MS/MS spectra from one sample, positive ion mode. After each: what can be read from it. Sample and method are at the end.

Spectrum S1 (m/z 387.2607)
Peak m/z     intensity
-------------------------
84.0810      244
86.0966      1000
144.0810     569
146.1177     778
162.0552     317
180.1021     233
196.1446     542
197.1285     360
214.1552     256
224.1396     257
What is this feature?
Tentative composition C18H35N4O5+. Estimated probability 0.64. tR 170 s.
Annotated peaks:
- 84.0810: C5H10N+
- 86.0966: C5H12N+
- 144.0810: C10H10N+
- 146.1177: C7H16NO2+
- 162.0552: C9H8NO2+
- 180.1021: C10H14NO2+
- 196.1446: C10H18N3O+
- 197.1285: C10H17N2O2+
- 214.1552: C10H20N3O2+
- 224.1396: C11H18N3O2+

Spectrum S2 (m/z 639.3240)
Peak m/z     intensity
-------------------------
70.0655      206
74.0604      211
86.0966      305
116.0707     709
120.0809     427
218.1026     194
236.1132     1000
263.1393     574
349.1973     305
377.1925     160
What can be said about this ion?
C30H47N4O11+; most likely C30H46N4O11 as [M+H]+. No structure assigned. Estimated probability 0.98. tR 169 s.
Structure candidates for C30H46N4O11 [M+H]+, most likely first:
- 7% CC(C)CC(NC(=O)C(NCC(=O)C(O)C(O)C(O)CO)C(C)O)C(=O)NC(Cc1ccccc1)C(=O)N1CCCC1C(=O)O (in silico)
- 7% CCC(C)C(NC(=O)C(NCC(=O)C(O)C(O)C(O)CO)C(C)O)C(=O)NC(Cc1ccccc1)C(=O)N1CCCC1C(=O)O (in silico)
- 86% none of these
Annotated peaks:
- 70.0655: C4H8N+
- 74.0604: C3H8NO+
- 86.0966: C5H12N+
- 116.0707: C5H10NO2+
- 120.0809: C8H10N+
- 218.1026: C9H16NO5+
- 236.1132: C9H18NO6+
- 263.1393: C14H19N2O3+
- 349.1973: C15H29N2O7+
- 377.1925: C16H29N2O8+

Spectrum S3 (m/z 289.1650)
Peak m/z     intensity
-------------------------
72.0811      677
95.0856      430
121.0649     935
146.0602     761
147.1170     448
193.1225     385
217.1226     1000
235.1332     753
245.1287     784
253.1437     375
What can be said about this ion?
C14H25O6+; most likely C14H24O6 as [M+H]+. No structure assigned. Estimated probability 0.95. tR 171 s.
Structure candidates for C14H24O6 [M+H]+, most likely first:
- 30% 3,10-dihydroxy-4,9-dimethyldodec-6-enedioic acid, CC(CC=CCC(C)C(O)CC(=O)O)C(O)CC(=O)O
- 70% none of these
Annotated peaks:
- 95.0856: C7H11+
- 121.0649: C8H9O+
- 147.1170: C11H15+
- 193.1225: C12H17O2+ (loss of C2H8O4)
- 217.1226: C14H17O2+ (loss of H8O4)
- 235.1332: C14H19O3+ (loss of 3 H2O)
- 253.1437: C14H21O4+ (loss of 2 H2O)

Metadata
Organism: Mus musculus
Mass spectrometer: Q Exactive
Preparation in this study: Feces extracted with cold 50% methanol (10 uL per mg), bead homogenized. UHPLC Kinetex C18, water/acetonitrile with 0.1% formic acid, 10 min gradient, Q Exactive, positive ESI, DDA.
Method: C18 positive mode DDA Q Exactive
Material: feces
Project: Maternal Infant Mouse Antibiotics
